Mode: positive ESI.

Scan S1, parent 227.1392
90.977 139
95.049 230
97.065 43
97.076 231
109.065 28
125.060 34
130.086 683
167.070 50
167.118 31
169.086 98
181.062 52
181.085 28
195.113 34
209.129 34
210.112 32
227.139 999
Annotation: Likely formula C11H18N2O3 ([M+H]+, ion C11H19N2O3+). Estimated probability 0.85. Retention 120 s.
Assigned peaks: m/z 95.049 C6H7O+ (loss of C5H12N2O2) | m/z 97.065 C6H9O+ (loss of C5H10N2O2) | m/z 97.076 C5H9N2+ (loss of C6H10O3) | m/z 109.065 C7H9O+ (loss of C4H10N2O2) | m/z 125.060 C7H9O2+ (loss of C4H10N2O) | m/z 130.086 C6H12NO2+ (loss of C5H7NO) | m/z 167.070 C9H11O3+ (loss of C2H8N2) | m/z 167.118 C9H15N2O+ (loss of C2H4O2) | m/z 169.086 C9H13O3+ (loss of C2H6N2) | m/z 181.085 C10H13O3+ (loss of CH6N2) | m/z 195.113 C10H15N2O2+ (loss of CH4O) | m/z 209.129 C11H17N2O2+ (loss of H2O) | m/z 210.112 C11H16NO3+ (loss of NH3) | m/z 227.139 C11H19N2O3+ (precursor)

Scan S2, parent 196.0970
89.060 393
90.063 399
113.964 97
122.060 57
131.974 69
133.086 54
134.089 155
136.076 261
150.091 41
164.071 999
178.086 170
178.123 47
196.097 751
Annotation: Composition C10H14NO3+; not identified further. Estimated probability 0.99. Retention 107 s.
Assigned peaks: m/z 89.060 C4H9O2+ (loss of C6H5NO) | m/z 122.060 C7H8NO+ (loss of C3H6O2) | m/z 136.076 C8H10NO+ (loss of C2H4O2) | m/z 150.091 C9H12NO+ (loss of CH2O2) | m/z 164.071 C9H10NO2+ (loss of CH4O) | m/z 178.086 C10H12NO2+ (loss of H2O) | m/z 196.097 C10H14NO3+ (precursor)

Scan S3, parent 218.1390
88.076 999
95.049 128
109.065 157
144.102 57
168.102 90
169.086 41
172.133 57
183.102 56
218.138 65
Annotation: Composition C10H20NO4+; not identified further. Estimated probability 1.00. Retention 121 s.
Assigned peaks: m/z 88.076 C4H10NO+ (loss of C6H10O3) | m/z 95.049 C6H7O+ (loss of C4H13NO3) | m/z 109.065 C7H9O+ (loss of C3H11NO3) | m/z 144.102 C7H14NO2+ (loss of C3H6O2) | m/z 168.102 C9H14NO2+ (loss of CH6O2) | m/z 169.086 C9H13O3+ (loss of CH7NO) | m/z 172.133 C9H18NO2+ (loss of CH2O2) | m/z 183.102 C10H15O3+ (loss of H2O + NH3) | m/z 218.138 C10H20NO4+ (precursor)

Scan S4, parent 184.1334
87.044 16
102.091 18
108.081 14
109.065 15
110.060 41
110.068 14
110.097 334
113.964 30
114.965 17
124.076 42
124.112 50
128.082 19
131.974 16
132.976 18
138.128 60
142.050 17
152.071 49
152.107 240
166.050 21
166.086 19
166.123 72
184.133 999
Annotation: Composition C10H18NO2+; not identified further. Estimated probability 1.00. Retention 107 s.
Assigned peaks: m/z 87.044 C4H7O2+ (loss of C6H11N) | m/z 102.091 C5H12NO+ (loss of C5H6O) | m/z 108.081 C7H10N+ (loss of C3H8O2) | m/z 109.065 C7H9O+ (loss of C3H9NO) | m/z 110.060 C6H8NO+ (loss of C4H10O) | m/z 110.097 C7H12N+ (loss of C3H6O2) | m/z 124.076 C7H10NO+ (loss of C3H8O) | m/z 124.112 C8H14N+ (loss of C2H4O2) | m/z 138.128 C9H16N+ (loss of CH2O2) | m/z 152.107 C9H14NO+ (loss of CH4O) | m/z 166.123 C10H16NO+ (loss of H2O) | m/z 184.133 C10H18NO2+ (precursor)

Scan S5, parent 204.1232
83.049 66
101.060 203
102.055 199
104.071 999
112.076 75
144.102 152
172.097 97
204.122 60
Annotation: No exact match. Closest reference: 3-hydroxypentanoyl alanine, CCC(O)CC(=O)NC(C)C(=O)O ([M+H]+ 190.1074), shifted by +14.0157 (+CH2). That gives C9H17NO4 ([M+H]+). Reads as one more CH2 (methylated form or homolog). The scaffold is a hypothesis. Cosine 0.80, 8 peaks. Retention 156 s.
Assigned peaks: m/z 83.049 C5H7O+ (loss of C4H11NO3) | m/z 101.060 C5H9O2+ (loss of C4H9NO2) | m/z 102.055 C4H8NO2+ (loss of C5H10O2) | m/z 104.071 C4H10NO2+ (loss of C5H8O2) | m/z 112.076 C6H10NO+ (loss of C3H8O3) | m/z 144.102 C7H14NO2+ (loss of C2H4O2) | m/z 172.097 C8H14NO3+ (loss of CH4O) | m/z 204.122 C9H18NO4+ (precursor)

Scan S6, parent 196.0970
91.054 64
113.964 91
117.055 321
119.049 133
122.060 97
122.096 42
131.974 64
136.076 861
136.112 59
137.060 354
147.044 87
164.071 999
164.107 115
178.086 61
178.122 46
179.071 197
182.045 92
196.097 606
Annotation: Composition C10H14NO3+; not identified further. May be an in-source fragment. Estimated probability 0.90. Retention 128 s.
Assigned peaks: m/z 91.054 C7H7+ (loss of C3H7NO3) | m/z 117.055 C5H9O3+ (loss of C5H5N) | m/z 119.049 C8H7O+ (loss of C2H7NO2) | m/z 122.060 C7H8NO+ (loss of C3H6O2) | m/z 122.096 C8H12N+ (loss of C2H2O3) | m/z 136.076 C8H10NO+ (loss of C2H4O2) | m/z 137.060 C8H9O2+ (loss of C2H5NO) | m/z 147.044 C9H7O2+ (loss of CH7NO) | m/z 164.071 C9H10NO2+ (loss of CH4O) | m/z 178.086 C10H12NO2+ (loss of H2O) | m/z 179.071 C10H11O3+ (loss of NH3) | m/z 196.097 C10H14NO3+ (precursor)

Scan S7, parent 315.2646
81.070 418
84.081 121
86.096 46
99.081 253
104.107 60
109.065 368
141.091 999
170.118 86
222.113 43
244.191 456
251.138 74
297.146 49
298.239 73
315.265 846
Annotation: Best ion formula, uncertain: C17H35N2O3+. Estimated probability 0.77. Retention 148 s.
Assigned peaks: m/z 81.070 C6H9+ | m/z 84.081 C5H10N+ | m/z 86.096 C5H12N+ | m/z 99.081 C6H11O+ | m/z 104.107 C5H14NO+ | m/z 109.065 C7H9O+ | m/z 141.091 C8H13O2+ (loss of C9H22N2O) | m/z 170.118 C9H16NO2+ (loss of C8H19NO) | m/z 244.191 C13H26NO3+ (loss of C4H9N) | m/z 298.239 C17H32NO3+ (loss of NH3) | m/z 315.265 C17H35N2O3+ (precursor)

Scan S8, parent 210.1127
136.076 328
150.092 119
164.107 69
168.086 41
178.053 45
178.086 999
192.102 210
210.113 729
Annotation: Likely formula C11H15NO3 ([M+H]+, ion C11H16NO3+). Estimated probability 0.81. Retention 145 s.
Assigned peaks: m/z 136.076 C8H10NO+ (loss of C3H6O2) | m/z 150.092 C9H12NO+ (loss of C2H4O2) | m/z 164.107 C10H14NO+ (loss of CH2O2) | m/z 178.086 C10H12NO2+ (loss of CH4O) | m/z 192.102 C11H14NO2+ (loss of H2O) | m/z 210.113 C11H16NO3+ (precursor)

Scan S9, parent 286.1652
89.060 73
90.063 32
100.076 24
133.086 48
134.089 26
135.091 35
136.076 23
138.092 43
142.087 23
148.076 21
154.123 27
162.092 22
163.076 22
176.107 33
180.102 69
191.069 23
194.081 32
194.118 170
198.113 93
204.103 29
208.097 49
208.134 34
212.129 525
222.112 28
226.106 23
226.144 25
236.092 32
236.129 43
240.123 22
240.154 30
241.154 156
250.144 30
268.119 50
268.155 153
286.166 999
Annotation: Likely formula C14H23NO5 ([M+H]+, ion C14H24NO5+). Estimated probability 0.83. Retention 148 s.
Assigned peaks: m/z 89.060 C4H9O2+ (loss of C10H15NO3) | m/z 100.076 C5H10NO+ (loss of C9H14O4) | m/z 133.086 C6H13O3+ (loss of C8H11NO2) | m/z 136.076 C8H10NO+ (loss of C6H14O4) | m/z 138.092 C8H12NO+ (loss of C6H12O4) | m/z 142.087 C7H12NO2+ (loss of C7H12O3) | m/z 148.076 C9H10NO+ (loss of C5H14O4) | m/z 154.123 C9H16NO+ (loss of C5H8O4) | m/z 176.107 C11H14NO+ (loss of C3H10O4) | m/z 180.102 C10H14NO2+ (loss of C4H10O3) | m/z 194.118 C11H16NO2+ (loss of C3H8O3) | m/z 198.113 C10H16NO3+ (loss of C4H8O2) | m/z 204.103 C12H14NO2+ (loss of C2H10O3) | m/z 208.097 C11H14NO3+ (loss of C3H10O2) | m/z 208.134 C12H18NO2+ (loss of C2H6O3) | m/z 212.129 C11H18NO3+ (loss of C3H6O2) | m/z 222.112 C12H16NO3+ (loss of C2H8O2) | m/z 226.144 C12H20NO3+ (loss of C2H4O2) | m/z 236.129 C13H18NO3+ (loss of CH6O2) | m/z 240.123 C12H18NO4+ (loss of C2H6O) | m/z 250.144 C14H20NO3+ (loss of 2 H2O) | m/z 268.155 C14H22NO4+ (loss of H2O) | m/z 286.166 C14H24NO5+ (precursor)

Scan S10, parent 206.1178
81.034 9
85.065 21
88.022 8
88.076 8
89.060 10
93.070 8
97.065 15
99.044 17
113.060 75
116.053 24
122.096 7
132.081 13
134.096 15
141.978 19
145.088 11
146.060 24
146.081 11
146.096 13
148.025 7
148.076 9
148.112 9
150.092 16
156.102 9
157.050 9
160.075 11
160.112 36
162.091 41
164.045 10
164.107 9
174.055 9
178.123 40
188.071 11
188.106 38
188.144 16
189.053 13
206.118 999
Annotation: Composition C12H16NO2+; not identified further. Estimated probability 0.97. Retention 130 s.
Assigned peaks: m/z 81.034 C5H5O+ (loss of C7H11NO) | m/z 85.065 C5H9O+ (loss of C7H7NO) | m/z 88.076 C4H10NO+ (loss of C8H6O) | m/z 93.070 C7H9+ (loss of C5H7NO2) | m/z 97.065 C6H9O+ (loss of C6H7NO) | m/z 99.044 C5H7O2+ (loss of C7H9N) | m/z 113.060 C6H9O2+ (loss of C6H7N) | m/z 122.096 C8H12N+ (loss of C4H4O2) | m/z 132.081 C9H10N+ (loss of C3H6O2) | m/z 134.096 C9H12N+ (loss of C3H4O2) | m/z 145.088 C10H11N+• | m/z 146.060 C9H8NO+ (loss of C3H8O) | m/z 146.096 C10H12N+ (loss of C2H4O2) | m/z 148.076 C9H10NO+ (loss of C3H6O) | m/z 148.112 C10H14N+ (loss of C2H2O2) | m/z 150.092 C9H12NO+ (loss of C3H4O) | m/z 156.102 C8H14NO2+ (loss of C4H2) | m/z 160.075 C10H10NO+ (loss of C2H6O) | m/z 160.112 C11H14N+ (loss of CH2O2) | m/z 162.091 C10H12NO+ (loss of C2H4O) | m/z 164.107 C10H14NO+ (loss of C2H2O) | m/z 178.123 C11H16NO+ (loss of CO) | m/z 206.118 C12H16NO2+ (precursor)

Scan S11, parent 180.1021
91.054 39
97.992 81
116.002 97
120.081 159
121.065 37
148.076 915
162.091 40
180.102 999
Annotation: Composition C10H14NO2+; not identified further. Estimated probability 1.00. Retention 108 s.
Assigned peaks: m/z 91.054 C7H7+ (loss of C3H7NO2) | m/z 120.081 C8H10N+ (loss of C2H4O2) | m/z 121.065 C8H9O+ (loss of C2H5NO) | m/z 148.076 C9H10NO+ (loss of CH4O) | m/z 162.091 C10H12NO+ (loss of H2O) | m/z 180.102 C10H14NO2+ (precursor)

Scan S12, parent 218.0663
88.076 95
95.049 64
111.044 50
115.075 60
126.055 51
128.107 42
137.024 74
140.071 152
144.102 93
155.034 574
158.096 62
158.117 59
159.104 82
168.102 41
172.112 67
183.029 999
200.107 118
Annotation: Composition C8H12NO6+; not identified further. Estimated probability 0.90. Retention 144 s.
Assigned peaks: m/z 88.076 C4H10NO+ (loss of C4H2O5) | m/z 95.049 C6H7O+ (loss of C2H5NO5) | m/z 111.044 C6H7O2+ (loss of C2H5NO4) | m/z 115.075 C6H11O2+ (loss of C2HNO4) | m/z 126.055 C6H8NO2+ (loss of C2H4O4) | m/z 137.024 C7H5O3+ (loss of CH7NO3) | m/z 140.071 C7H10NO2+ (loss of CH2O4) | m/z 155.034 C7H7O4+ (loss of CH5NO2) | m/z 183.029 C8H7O5+ (loss of H2O + NH3)

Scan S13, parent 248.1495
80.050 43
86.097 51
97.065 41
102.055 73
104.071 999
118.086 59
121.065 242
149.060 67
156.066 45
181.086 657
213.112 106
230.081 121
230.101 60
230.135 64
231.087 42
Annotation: Composition C11H22NO5+; not identified further. Estimated probability 0.99. Retention 147 s.
Assigned peaks: m/z 97.065 C6H9O+ (loss of C5H13NO4) | m/z 121.065 C8H9O+ (loss of C3H13NO4) | m/z 149.060 C9H9O2+ (loss of C2H13NO3) | m/z 181.086 C10H13O3+ (loss of CH9NO2) | m/z 213.112 C11H17O4+ (loss of H2O + NH3)

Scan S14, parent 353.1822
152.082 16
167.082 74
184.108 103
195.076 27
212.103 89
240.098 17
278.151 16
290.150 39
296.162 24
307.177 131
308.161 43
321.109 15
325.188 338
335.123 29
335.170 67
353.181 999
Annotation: Composition C16H25N4O5+; not identified further. Estimated probability 1.00. Retention 149 s.
Assigned peaks: m/z 152.082 C7H10N3O+ | m/z 167.082 C8H11N2O2+ (loss of C8H14N2O3) | m/z 184.108 C8H14N3O2+ (loss of C8H11NO3) | m/z 195.076 C9H11N2O3+ (loss of C7H14N2O2) | m/z 212.103 C9H14N3O3+ (loss of C7H11NO2) | m/z 240.098 C10H14N3O4+ (loss of C6H11NO) | m/z 278.151 C14H20N3O3+ (loss of C2H5NO2) | m/z 290.150 C15H20N3O3+ (loss of CH5NO2) | m/z 296.162 C14H22N3O4+ (loss of C2H3NO) | m/z 307.177 C15H23N4O3+ (loss of CH2O2) | m/z 308.161 C15H22N3O4+ (loss of CH3NO) | m/z 325.188 C15H25N4O4+ (loss of CO) | m/z 353.181 C16H25N4O5+ (precursor)

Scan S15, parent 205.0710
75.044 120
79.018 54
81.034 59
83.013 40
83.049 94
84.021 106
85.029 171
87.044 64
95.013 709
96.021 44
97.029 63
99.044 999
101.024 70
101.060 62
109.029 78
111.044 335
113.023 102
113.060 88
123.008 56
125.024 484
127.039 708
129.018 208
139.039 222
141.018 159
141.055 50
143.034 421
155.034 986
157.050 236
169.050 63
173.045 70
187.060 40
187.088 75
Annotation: Composition C8H13O6+; not identified further. Estimated probability 1.00. Retention 118 s.
Assigned peaks: m/z 75.044 C3H7O2+ (loss of C5H6O4) | m/z 79.018 C5H3O+ (loss of C3H10O5) | m/z 81.034 C5H5O+ (loss of C3H8O5) | m/z 83.013 C4H3O2+ (loss of C4H10O4) | m/z 83.049 C5H7O+ (loss of C3H6O5) | m/z 85.029 C4H5O2+ (loss of C4H8O4) | m/z 87.044 C4H7O2+ (loss of C4H6O4) | m/z 95.013 C5H3O2+ (loss of C3H10O4) | m/z 97.029 C5H5O2+ (loss of C3H8O4) | m/z 99.044 C5H7O2+ (loss of C3H6O4) | m/z 101.024 C4H5O3+ (loss of C4H8O3) | m/z 101.060 C5H9O2+ (loss of C3H4O4) | m/z 109.029 C6H5O2+ (loss of C2H8O4) | m/z 111.044 C6H7O2+ (loss of C2H6O4) | m/z 113.023 C5H5O3+ (loss of C3H8O3) | m/z 113.060 C6H9O2+ (loss of C2H4O4) | m/z 125.024 C6H5O3+ (loss of C2H8O3) | m/z 127.039 C6H7O3+ (loss of C2H6O3) | m/z 129.018 C5H5O4+ (loss of C3H8O2) | m/z 139.039 C7H7O3+ (loss of CH6O3) | m/z 141.018 C6H5O4+ (loss of C2H8O2) | m/z 141.055 C7H9O3+ (loss of CH2O2 + H2O) | m/z 143.034 C6H7O4+ (loss of C2H6O2) | m/z 155.034 C7H7O4+ (loss of CH6O2) | m/z 157.050 C7H9O4+ (loss of CH4O2) | m/z 169.050 C8H9O4+ (loss of 2 H2O) | m/z 173.045 C7H9O5+ (loss of CH4O) | m/z 187.060 C8H11O5+ (loss of H2O)

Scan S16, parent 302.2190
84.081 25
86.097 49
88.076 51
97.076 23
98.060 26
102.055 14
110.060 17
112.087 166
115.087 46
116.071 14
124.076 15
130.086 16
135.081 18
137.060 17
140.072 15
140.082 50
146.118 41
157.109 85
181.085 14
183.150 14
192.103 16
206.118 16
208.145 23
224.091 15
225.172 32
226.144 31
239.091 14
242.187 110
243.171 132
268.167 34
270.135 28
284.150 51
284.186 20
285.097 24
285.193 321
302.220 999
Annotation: Likely formula C13H27N5O3 ([M+H]+, ion C13H28N5O3+). Estimated probability 0.95. Retention 138 s.
Assigned peaks: m/z 84.081 C5H10N+ | m/z 86.097 C5H12N+ | m/z 88.076 C4H10NO+ | m/z 97.076 C5H9N2+ | m/z 98.060 C5H8NO+ | m/z 102.055 C4H8NO2+ | m/z 110.060 C6H8NO+ (loss of C7H20N4O2) | m/z 112.087 C5H10N3+ (loss of C8H18N2O3) | m/z 115.087 C5H11N2O+ (loss of C8H17N3O2) | m/z 116.071 C5H10NO2+ (loss of C8H18N4O) | m/z 124.076 C7H10NO+ (loss of C6H18N4O2) | m/z 130.086 C6H12NO2+ (loss of C7H16N4O) | m/z 135.081 C9H11O+ (loss of C4H17N5O2) | m/z 137.060 C8H9O2+ (loss of C5H19N5O) | m/z 140.082 C6H10N3O+ (loss of C7H18N2O2) | m/z 146.118 C7H16NO2+ (loss of C6H12N4O) | m/z 157.109 C6H13N4O+ (loss of C7H15NO2) | m/z 208.145 C11H18N3O+ (loss of C2H10N2O2) | m/z 225.172 C11H21N4O+ (loss of C2H7NO2) | m/z 242.187 C12H24N3O2+ (loss of CH4N2O) | m/z 243.171 C12H23N2O3+ (loss of CH5N3) | m/z 285.193 C13H25N4O3+ (loss of NH3) | m/z 302.220 C13H28N5O3+ (precursor)

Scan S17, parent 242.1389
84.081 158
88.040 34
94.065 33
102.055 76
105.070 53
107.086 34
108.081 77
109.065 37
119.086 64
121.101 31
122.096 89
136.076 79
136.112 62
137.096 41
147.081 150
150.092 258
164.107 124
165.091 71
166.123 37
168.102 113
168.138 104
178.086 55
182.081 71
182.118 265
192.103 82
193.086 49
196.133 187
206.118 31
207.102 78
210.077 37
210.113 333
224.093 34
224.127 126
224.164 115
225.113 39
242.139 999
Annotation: Composition C12H20NO4+; not identified further. Estimated probability 1.00. Retention 156 s.
Assigned peaks: m/z 84.081 C5H10N+ (loss of C7H10O4) | m/z 88.040 C3H6NO2+ (loss of C9H14O2) | m/z 94.065 C6H8N+ (loss of C6H12O4) | m/z 102.055 C4H8NO2+ (loss of C8H12O2) | m/z 105.070 C8H9+ (loss of C4H11NO4) | m/z 107.086 C8H11+ (loss of C4H9NO4) | m/z 108.081 C7H10N+ (loss of C5H10O4) | m/z 109.065 C7H9O+ (loss of C5H11NO3) | m/z 119.086 C9H11+ (loss of C3H9NO4) | m/z 121.101 C9H13+ (loss of C3H7NO4) | m/z 122.096 C8H12N+ (loss of C4H8O4) | m/z 136.076 C8H10NO+ (loss of C4H10O3) | m/z 136.112 C9H14N+ (loss of C3H6O4) | m/z 137.096 C9H13O+ (loss of C3H7NO3) | m/z 147.081 C10H11O+ (loss of C2H9NO3) | m/z 150.092 C9H12NO+ (loss of C3H8O3) | m/z 164.107 C10H14NO+ (loss of C2H6O3) | m/z 165.091 C10H13O2+ (loss of C2H7NO2) | m/z 166.123 C10H16NO+ (loss of C2H4O3) | m/z 168.102 C9H14NO2+ (loss of C3H6O2) | m/z 168.138 C10H18NO+ (loss of C2H2O3) | m/z 178.086 C10H12NO2+ (loss of C2H8O2) | m/z 182.081 C9H12NO3+ (loss of C3H8O) | m/z 182.118 C10H16NO2+ (loss of C2H4O2) | m/z 192.103 C11H14NO2+ (loss of CH6O2) | m/z 193.086 C11H13O3+ (loss of CH7NO) | m/z 196.133 C11H18NO2+ (loss of CH2O2) | m/z 206.118 C12H16NO2+ (loss of 2 H2O) | m/z 207.102 C12H15O3+ (loss of H2O + NH3) | m/z 210.113 C11H16NO3+ (loss of CH4O) | m/z 225.113 C12H17O4+ (loss of NH3) | m/z 242.139 C12H20NO4+ (precursor)

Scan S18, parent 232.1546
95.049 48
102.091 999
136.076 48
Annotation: Composition C11H22NO4+; not identified further. Estimated probability 0.98. Retention 142 s.
Assigned peaks: m/z 95.049 C6H7O+ (loss of C5H15NO3) | m/z 102.091 C5H12NO+ (loss of C6H10O3) | m/z 136.076 C8H10NO+ (loss of C3H12O3)

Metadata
Source given for the study: environmental samples
Instrument: Q Exactive
Study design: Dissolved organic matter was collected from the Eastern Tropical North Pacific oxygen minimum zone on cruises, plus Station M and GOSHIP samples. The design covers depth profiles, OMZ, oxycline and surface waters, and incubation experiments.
Extract: solid phase extraction (PPL), methanol
Setting: Station M
Material: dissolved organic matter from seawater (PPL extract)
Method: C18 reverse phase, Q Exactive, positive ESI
Dataset: Lab ETNP 2017 and 2018
